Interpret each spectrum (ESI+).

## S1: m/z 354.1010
69.0703 [22]
84.0810 [61] "C5H10N+"
86.0966 [165] "C5H12N+"
105.0700 [28]
107.0856 [35]
112.0759 [71] "C6H10NO+"
123.0443 [74] "C7H7O2+"
133.0653 [26]
133.1017 [42] "C10H13+"
147.0445 [44] "C9H7O2+"
151.0994 [24]
152.1074 [65] "C9H14NO+"
161.0599 [85] "C10H9O2+"
171.0444 [38]
189.0551 [742] "C11H9O3+"
190.0583 [85]
269.0119 [31]
273.1363 [23]
274.1440 [999] "C16H20NO3+ (SO3 lost)"
275.1473 [182]
354.1010 [357] "C16H20NO6S+ (precursor)"
C16H20NO6S+; most likely C16H19NO6S as [M+H]+. No structure assigned. (p = 0.99). RT 3.5 min.
Candidates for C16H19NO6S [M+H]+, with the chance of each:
O=C(C=CC=Cc1ccc(OS(=O)(=O)O)c(O)c1)N1CCCCC1 (in silico) (6%)
O=C(C=CC=Cc1ccc(O)c(OS(=O)(=O)O)c1)N1CCCCC1 (in silico) (5%)
none of these (89%)

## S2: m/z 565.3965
60.0561 [56]
70.0655 [119] "C4H8N+"
72.0812 [17] "C4H10N+"
112.0871 [59] "C5H10N3+"
114.1030 [30] "C5H12N3+"
115.0869 [71] "C5H11N2O+"
116.0708 [73] "C5H10NO2+"
130.0979 [19] "C5H12N3O+"
157.1016 [17]
157.1086 [36]
158.0925 [182] "C6H12N3O2+"
159.0959 [19]
159.1170 [30] "C12H15+"
175.1193 [308] "C6H15N4O2+"
176.1229 [22]
180.1025 [21]
199.1487 [33] "C15H19+"
209.1332 [44] "C16H17+"
213.1643 [27] "C16H21+"
223.1486 [26] "C17H19+"
225.1637 [20] "C17H21+"
227.1435 [31] "C16H19O+"
319.2420 [48]
337.2532 [43]
494.3383 [26] "C30H44N3O3+ (H9NO3 lost)"
495.3400 [20]
547.3866 [42] "C30H51N4O5+ (H2O lost)"
565.3965 [999] "C30H53N4O6+ (precursor)"
[M+H]+, C30H52N4O6, CC(CCC(=O)NC(CCCN=C(N)N)C(=O)O)C1CCC2C3C(O)CC4CC(O)CCC4(C)C3CC(O)C12C, Arg-CA [level 2]. RT 3.5 min.

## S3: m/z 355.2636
60.0812 [119]
71.0495 [122] "C4H7O+"
79.0545 [67] "C6H7+"
81.0701 [133] "C6H9+"
85.0286 [143] "C4H5O2+"
93.0700 [167] "C7H9+"
95.0857 [119] "C7H11+"
105.0700 [98] "C8H9+"
107.0857 [183] "C8H11+"
109.1014 [146] "C8H13+"
119.0857 [97] "C9H11+"
121.1013 [83] "C9H13+"
133.1015 [110] "C10H13+"
135.1172 [355] "C10H15+"
145.1015 [130] "C11H13+"
147.1171 [114] "C11H15+"
149.0965 [67] "C10H13O+"
153.1276 [117] "C10H17O+"
159.1170 [109] "C12H15+"
173.1328 [70] "C13H17+"
213.1642 [164] "C16H21+"
227.1793 [67] "C17H23+"
235.1693 [74] "C15H23O2+"
241.1951 [106] "C18H25+"
275.1475 [76]
319.2421 [67] "C24H31+ (2 H2O lost)"
337.2528 [141] "C24H33O+ (H2O lost)"
355.2635 [999] "C24H35O2+ (precursor)"
Composition C24H35O2+; not identified further. Likely class: Steroids and steroid derivatives. May be an in-source fragment. (p = 0.99). RT 3.5 min.

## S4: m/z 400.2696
55.0547 [53] "C4H7+"
57.0704 [58] "C4H9+"
60.0813 [229] "C3H10N+"
67.0546 [54] "C5H7+"
69.0702 [116] "C5H9+"
71.0859 [72] "C5H11+"
79.0544 [56] "C6H7+"
81.0701 [124] "C6H9+"
83.0857 [80] "C6H11+"
85.0286 [409] "C4H5O2+"
91.0542 [79] "C7H7+"
93.0700 [136] "C7H9+"
95.0857 [201] "C7H11+"
97.0649 [63] "C6H9O+"
105.0701 [56] "C8H9+"
107.0857 [73] "C8H11+"
109.1015 [82] "C8H13+"
111.0442 [64] "C6H7O2+"
119.0859 [107] "C9H11+"
133.1017 [106] "C10H13+"
135.1172 [176] "C10H15+"
144.1022 [76] "C7H14NO2+"
153.1276 [109] "C10H17O+"
161.1327 [192] "C12H17+"
179.1435 [102] "C12H19O+"
276.1230 [59]
323.1859 [59] "C18H27O5+ (C3H11NO lost)"
400.2698 [999] "C21H38NO6+ (precursor)"
Level 3: CAR 14:2;O2 | C21H37NO6 | [M+H]+. RT 3.5 min.

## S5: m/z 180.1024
57.0703 [19] "C4H9+"
73.0288 [23] "C3H5O2+"
89.0598 [20]
93.0699 [30] "C7H9+ (C3H5NO2 lost)"
105.0338 [21] "C7H5O+ (C3H9NO lost)"
107.0494 [20] "C7H7O+ (C3H7NO lost)"
111.9685 [197]
112.9670 [28]
120.0811 [104] "C8H10N+ (C2H4O2 lost)"
121.0649 [34] "C8H9O+ (C2H5NO lost)"
121.0887 [29]
121.1015 [41] "C9H13+ (CHNO2 lost)"
123.0443 [20] "C7H7O2+ (C3H7N lost)"
123.0807 [313] "C8H11O+ (C2H3NO lost)"
129.9795 [26]
135.0808 [28] "C9H11O+ (CH3NO lost)"
135.1172 [72]
136.0761 [26] "C8H10NO+ (C2H4O lost)"
138.0920 [21] "C8H12NO+ (C2H2O lost)"
139.0761 [21] "C8H11O2+ (C2H3N lost)"
139.0870 [21]
139.1232 [32]
139.9636 [66]
157.9738 [26]
162.0914 [65] "C10H12NO+ (H2O lost)"
164.0706 [26] "C9H10NO2+ (CH4 lost)"
174.9852 [27]
180.1022 [999] "C10H14NO2+ (precursor)"
Composition C10H14NO2+; not identified further. (p = 1.00). RT 3.6 min.
Candidates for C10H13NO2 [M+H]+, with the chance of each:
XMC, CNC(=O)Oc1cc(C)cc(C)c1 (30%)
(2,6-dimethylphenyl) 2-aminoacetate, Cc1cccc(C)c1OC(=O)CN (10%)
Xylylcarb, CNC(=O)Oc1ccc(C)c(C)c1 (5%)
none of these (55%)

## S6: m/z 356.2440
60.0812 [225] "C3H10N+"
62.0605 [74] "C2H8NO+"
67.0546 [138] "C5H7+"
69.0703 [78] "C5H9+"
71.0495 [115] "C4H7O+"
79.0545 [120] "C6H7+"
81.0701 [106] "C6H9+"
83.0494 [46] "C5H7O+"
85.0286 [271] "C4H5O2+"
85.0650 [46] "C5H9O+"
93.0700 [163] "C7H9+"
95.0856 [96] "C7H11+"
107.0857 [160] "C8H11+"
109.1015 [109] "C8H13+"
111.0807 [42] "C7H11O+"
133.1017 [48] "C10H13+"
135.1172 [466] "C10H15+"
136.1208 [52]
144.1024 [62] "C7H14NO2+"
149.1329 [55] "C11H17+"
151.1120 [122] "C10H15O+"
153.1276 [289] "C10H17O+"
159.1173 [59] "C12H15+"
177.1275 [46] "C12H17O+"
195.1387 [67] "C12H19O2+"
233.0815 [68]
311.1277 [46]
356.2436 [999] "C19H34NO5+ (precursor)"
acylcarnitine; CAR 12:2;O; C19H33NO5; [M+H]+. RT 3.6 min.

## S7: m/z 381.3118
72.0811 [999] "C4H10N+"
81.0701 [94] "C6H9+"
85.0286 [87] "C4H5O2+"
85.0649 [50] "C5H9O+"
89.1074 [616] "C4H13N2+"
93.0700 [50] "C7H9+"
95.0857 [95] "C7H11+"
98.0602 [62] "C5H8NO+"
107.0858 [70] "C8H11+"
109.1016 [47] "C8H13+"
117.0701 [77] "C9H9+"
119.0860 [67] "C9H11+"
121.1014 [46] "C9H13+"
131.0858 [56] "C10H11+"
133.1013 [45] "C10H13+"
145.1017 [46] "C11H13+"
159.1169 [50] "C12H15+"
178.1225 [54] "C11H16NO+"
229.1954 [102]
249.1958 [51] "C15H25N2O+"
259.1208 [126]
292.2281 [55] "C18H30NO2+ (C4H11NO lost)"
328.2631 [49] "C22H34NO+ (2 H2O + NH3 lost)"
346.2751 [121] "C22H36NO2+ (H2O + NH3 lost)"
347.2779 [49]
363.3010 [350] "C22H39N2O2+ (H2O lost)"
364.3043 [56]
381.3104 [172] "C22H41N2O3+ (precursor)"
C22H41N2O3+; most likely C22H40N2O3 as [M+H]+. No structure assigned. (p = 0.80). RT 3.6 min.
Candidates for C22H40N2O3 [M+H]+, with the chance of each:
CCCCCC(O)C=CC1CCC(=O)C1CCCCC(=O)NCCCCN (in silico) (11%)
none of these (89%)

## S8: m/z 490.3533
93.0701 [52] "C7H9+"
95.0855 [51] "C7H11+"
107.0858 [62] "C8H11+"
123.0807 [241] "C8H11O+"
133.1017 [54] "C10H13+"
135.0808 [557] "C9H11O+"
136.0844 [62]
140.1075 [52] "C8H14NO+"
145.1017 [51] "C11H13+"
147.0443 [50] "C9H7O2+"
147.0807 [305] "C10H11O+"
147.1172 [87] "C11H15+"
149.0964 [255] "C10H13O+"
159.1171 [74] "C12H15+"
161.1327 [360] "C12H17+"
162.1365 [54]
255.2109 [361] "C19H27+"
256.2142 [52]
273.2215 [999] "C19H29O+"
274.2248 [223]
383.2950 [107] "C26H39O2+"
395.2949 [147] "C27H39O2+ (C2H9NO3 lost)"
396.2989 [52]
412.3215 [706] "C27H42NO2+ (C2H6O3 lost)"
413.3244 [215]
443.3165 [268] "C28H43O4+ (CH5NO lost)"
444.3202 [85]
472.3416 [61] "C29H46NO4+ (H2O lost)"
Composition C29H48NO5+; not identified further. Likely class: Steroids and steroid derivatives. (p = 0.97). RT 3.6 min.

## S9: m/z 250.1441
57.0704 [178] "C4H9+"
85.0650 [69] "C5H9O+"
120.0811 [999] "C8H10N+"
121.0844 [93]
131.0494 [24]
149.0600 [20]
166.0865 [679] "C9H12NO2+ (C5H8O lost)"
167.0899 [73]
204.1386 [21]
Composition C14H20NO3+; not identified further. Likely class: Carboxylic acids and derivatives. (p = 1.00). RT 3.6 min.

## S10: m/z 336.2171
60.0813 [87] "C3H10N+"
79.0545 [24]
81.0701 [61] "C6H9+"
85.0286 [999] "C4H5O2+"
86.0319 [36]
91.0543 [44] "C7H7+"
93.0701 [30]
105.0700 [97] "C8H9+"
107.0857 [25]
119.0858 [25]
120.0810 [39]
131.0858 [24]
133.1016 [157] "C10H13+"
144.1021 [46] "C7H14NO2+"
147.1171 [91] "C11H15+"
157.1013 [20]
175.1120 [40] "C12H15O+"
180.1022 [24]
183.0655 [42] "C9H11O4+"
277.1432 [32]
296.1259 [346]
297.1293 [47]
336.2173 [303] "C19H30NO4+ (precursor)"
Composition C19H30NO4+; not identified further. Likely class: Fatty Acyls. (p = 0.95). RT 3.6 min.

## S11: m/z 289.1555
50.9398 [22]
57.0704 [155] "C4H9+"
69.0702 [34]
72.0811 [32]
85.0650 [41] "C5H9O+"
86.0964 [28]
90.9768 [140]
93.0699 [28]
95.0492 [27]
95.0856 [44]
111.0806 [25]
130.0658 [50] "C9H8N+"
131.1654 [23]
138.0097 [24]
146.0603 [172] "C9H8NO+"
159.0918 [377] "C10H11N2+"
160.0951 [49]
166.0865 [182]
170.0603 [31] "C11H8NO+"
187.0870 [68] "C11H11N2O+"
188.0711 [999] "C11H10NO2+"
189.0748 [124]
205.0976 [380] "C11H13N2O2+ (C5H8O lost)"
206.1013 [46]
226.1802 [37]
235.1698 [36]
243.1495 [114] "C15H19N2O+ (CH2O2 lost)"
244.1531 [28]
C16H20N2O3, [M+H]+: Trp-C5:0 or an isomer (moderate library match). CCCCC(=O)NC(Cc1c[nH]c2ccccc12)C(=O)O. RT 3.6 min.

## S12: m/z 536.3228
81.0702 [71] "C6H9+"
84.0446 [150] "C4H6NO+"
95.0858 [96] "C7H11+"
102.0552 [214] "C4H8NO2+"
121.1015 [79] "C9H13+"
126.0224 [90]
130.0502 [431] "C5H8NO3+"
148.0042 [153]
148.0608 [999] "C5H10NO4+"
159.1172 [94] "C12H15+"
183.1172 [79] "C14H15+"
209.1331 [218] "C16H17+"
211.1482 [74] "C16H19+"
227.1434 [209] "C16H19O+"
228.1466 [71]
235.1479 [83] "C18H19+"
243.1391 [75] "C16H19O2+"
253.1592 [112] "C18H21O+"
317.2264 [364]
318.2304 [110]
335.2372 [701]
336.2398 [289]
353.2479 [320] "C24H33O2+"
413.2680 [74] "C26H37O4+"
464.2743 [80]
482.2917 [69] "C29H40NO5+ (3 H2O lost)"
500.3016 [156] "C29H42NO6+ (2 H2O lost)"
518.3114 [109] "C29H44NO7+ (H2O lost)"
C29H46NO8+; most likely C29H45NO8 as [M+H]+. No structure assigned. Likely class: Steroids and steroid derivatives. (p = 0.91). RT 3.6 min.

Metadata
Organism or sample type: Homo sapiens
Mass spectrometer: Q Exactive
Preparation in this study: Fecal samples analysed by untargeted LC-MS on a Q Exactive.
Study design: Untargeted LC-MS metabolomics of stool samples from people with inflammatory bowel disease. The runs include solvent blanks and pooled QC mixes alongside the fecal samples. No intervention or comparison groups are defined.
Material: feces
Clinical group: inflammatory bowel disease
Project: IBD Stool Samples Metabolomics
